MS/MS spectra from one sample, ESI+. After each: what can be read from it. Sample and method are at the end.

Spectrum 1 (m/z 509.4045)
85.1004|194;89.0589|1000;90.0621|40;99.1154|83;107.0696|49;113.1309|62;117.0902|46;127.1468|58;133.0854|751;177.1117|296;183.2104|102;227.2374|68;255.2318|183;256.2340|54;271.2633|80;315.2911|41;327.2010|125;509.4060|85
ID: Ion C27H57O8+, likely [M+H]+ of C27H56O8; structure open. Estimated probability 0.98. tR 360 s.
Ranked candidates for C27H56O8 [M+H]+: CCCCCCCCCCCCCOCCOCCOCCOCCOCCOCCOCCO (0.13) | CC(C)CCCCCCCCCCOCCOCCOCCOCCOCCOCCOCCO (0.09) | something else (0.78)

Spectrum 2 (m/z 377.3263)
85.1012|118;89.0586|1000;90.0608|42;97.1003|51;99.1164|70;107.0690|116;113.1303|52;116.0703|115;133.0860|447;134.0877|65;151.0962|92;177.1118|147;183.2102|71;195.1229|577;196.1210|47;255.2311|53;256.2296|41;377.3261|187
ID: Ion C21H45O5+, likely [M+H]+ of C21H44O5; structure open. Class: Organooxygen compounds. Estimated probability 0.98. tR 363 s.
Ranked candidates for C21H44O5 [M+H]+: 2-[2-[2-(2-tridecoxyethoxy)ethoxy]ethoxy]ethanol, CCCCCCCCCCCCCOCCOCCOCCOCCO (0.43) | 2-[2-[2-[2-(11-methyldodecoxy)ethoxy]ethoxy]ethoxy]ethanol, CC(C)CCCCCCCCCCOCCOCCOCCOCCO (0.05) | something else (0.52)

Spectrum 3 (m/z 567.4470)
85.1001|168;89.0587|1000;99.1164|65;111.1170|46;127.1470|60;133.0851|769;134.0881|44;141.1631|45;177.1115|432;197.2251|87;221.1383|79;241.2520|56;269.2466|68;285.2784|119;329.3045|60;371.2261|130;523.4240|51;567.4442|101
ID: Ion C30H63O9+, likely [M+H]+ of C30H62O9; structure open. Class: Organooxygen compounds. Estimated probability 0.95. tR 383 s.
Ranked candidates for C30H62O9 [M+H]+: CCCCCCCCCCCCCCOCCOCCOCCOCCOCCOCCOCCOCCO (0.49) | something else (0.51)

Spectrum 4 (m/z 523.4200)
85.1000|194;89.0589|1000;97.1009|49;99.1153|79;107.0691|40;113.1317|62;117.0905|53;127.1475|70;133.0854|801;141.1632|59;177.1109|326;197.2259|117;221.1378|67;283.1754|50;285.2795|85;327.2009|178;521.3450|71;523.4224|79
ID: Ion C28H59O8+, likely [M+H]+ of C28H58O8; structure open. Class: Organooxygen compounds. Estimated probability 0.95. tR 384 s.
Ranked candidates for C28H58O8 [M+H]+: CCCCCCCCCCCCCCOCCOCCOCCOCCOCCOCCOCCO (0.45) | something else (0.55)

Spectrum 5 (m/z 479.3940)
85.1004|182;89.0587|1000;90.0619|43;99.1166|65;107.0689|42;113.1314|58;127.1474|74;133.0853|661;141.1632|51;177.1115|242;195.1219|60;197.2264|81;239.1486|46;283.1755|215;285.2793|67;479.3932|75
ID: Ion C26H55O7+, likely [M+H]+ of C26H54O7; structure open. Class: Organooxygen compounds. Estimated probability 0.99. tR 384 s.
Ranked candidates for C26H54O7 [M+H]+: 3,6,9,12,15,18-Hexaoxadotriacontan-1-ol, CCCCCCCCCCCCCCOCCOCCOCCOCCOCCOCCO (0.47) | something else (0.53)

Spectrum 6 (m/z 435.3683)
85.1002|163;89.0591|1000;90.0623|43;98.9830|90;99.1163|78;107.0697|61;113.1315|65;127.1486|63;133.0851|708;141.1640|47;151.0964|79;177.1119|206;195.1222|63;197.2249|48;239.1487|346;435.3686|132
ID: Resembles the [M+H]+ spectrum of Laureth-5 (CCCCCCCCCCCCOCCOCCOCCOCCOCCO, m/z 407.3367); the precursor differs by +C2H4. That gives C24H50O6 ([M+H]+). Suggests C2H4 more (chain two carbons longer, or two methyls). The scaffold is a hypothesis. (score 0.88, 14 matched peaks). tR 386 s.

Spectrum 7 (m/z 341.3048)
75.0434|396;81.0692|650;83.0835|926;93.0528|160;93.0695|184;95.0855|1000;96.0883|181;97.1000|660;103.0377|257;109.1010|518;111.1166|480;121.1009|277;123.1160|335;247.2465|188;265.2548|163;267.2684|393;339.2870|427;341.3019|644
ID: Ion C21H41O3+, likely [M+H]+ of C21H40O3; structure open. Estimated probability 0.90. tR 418 s.

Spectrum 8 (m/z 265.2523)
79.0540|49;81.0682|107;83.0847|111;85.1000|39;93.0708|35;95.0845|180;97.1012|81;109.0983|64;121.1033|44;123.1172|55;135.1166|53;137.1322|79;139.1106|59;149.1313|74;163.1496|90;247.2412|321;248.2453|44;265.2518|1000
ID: Ion formula C18H33O+; adduct and structure open. Class: Fatty Acyls. Estimated probability 1.00. Possibly an in-source product of scan 7. tR 418 s.

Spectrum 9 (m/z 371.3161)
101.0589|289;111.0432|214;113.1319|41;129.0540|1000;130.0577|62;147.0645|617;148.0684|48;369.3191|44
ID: Di(2-ethylhexyl) adipate, C22H42O4, [M+H]+, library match (level 2). SMILES CCCCC(CC)COC(=O)CCCCC(=O)OCC(CC)CCCC. Compound class: Lipids and lipid-like molecules > Fatty Acyls. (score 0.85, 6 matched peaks). tR 461 s.

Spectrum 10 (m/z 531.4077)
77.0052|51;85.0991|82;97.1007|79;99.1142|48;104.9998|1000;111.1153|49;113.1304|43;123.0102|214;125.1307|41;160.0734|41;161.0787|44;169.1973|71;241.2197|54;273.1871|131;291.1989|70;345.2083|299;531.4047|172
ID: C30H58O5S, [M+H]+, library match (level 2). SMILES CCCCCCCCCCCCOC(=O)CCSCCC(=O)OCCCCCCC(O)CCCCC Chain, branch and double-bond positions are not determined. tR 519 s.

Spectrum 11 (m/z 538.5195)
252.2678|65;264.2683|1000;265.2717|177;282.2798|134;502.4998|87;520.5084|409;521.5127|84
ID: Head-group and chain ions give ceramide: Cer 18:1;O2/16:0, C34H67NO3, [M+H]+. tR 566 s.

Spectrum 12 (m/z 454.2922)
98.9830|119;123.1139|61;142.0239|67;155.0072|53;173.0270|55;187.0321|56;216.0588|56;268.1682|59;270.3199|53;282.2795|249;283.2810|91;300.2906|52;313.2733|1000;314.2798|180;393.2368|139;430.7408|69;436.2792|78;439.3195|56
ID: lysophosphatidylethanolamine; LPE 16:0; C21H44NO7P; [M+H]+. The spectrum gives chain length, not branching or attachment site. tR 706 s.

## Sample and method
Source: Homo sapiens
MS platform: maXis
Run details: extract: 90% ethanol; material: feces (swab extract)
Project: AMG 500 09202016
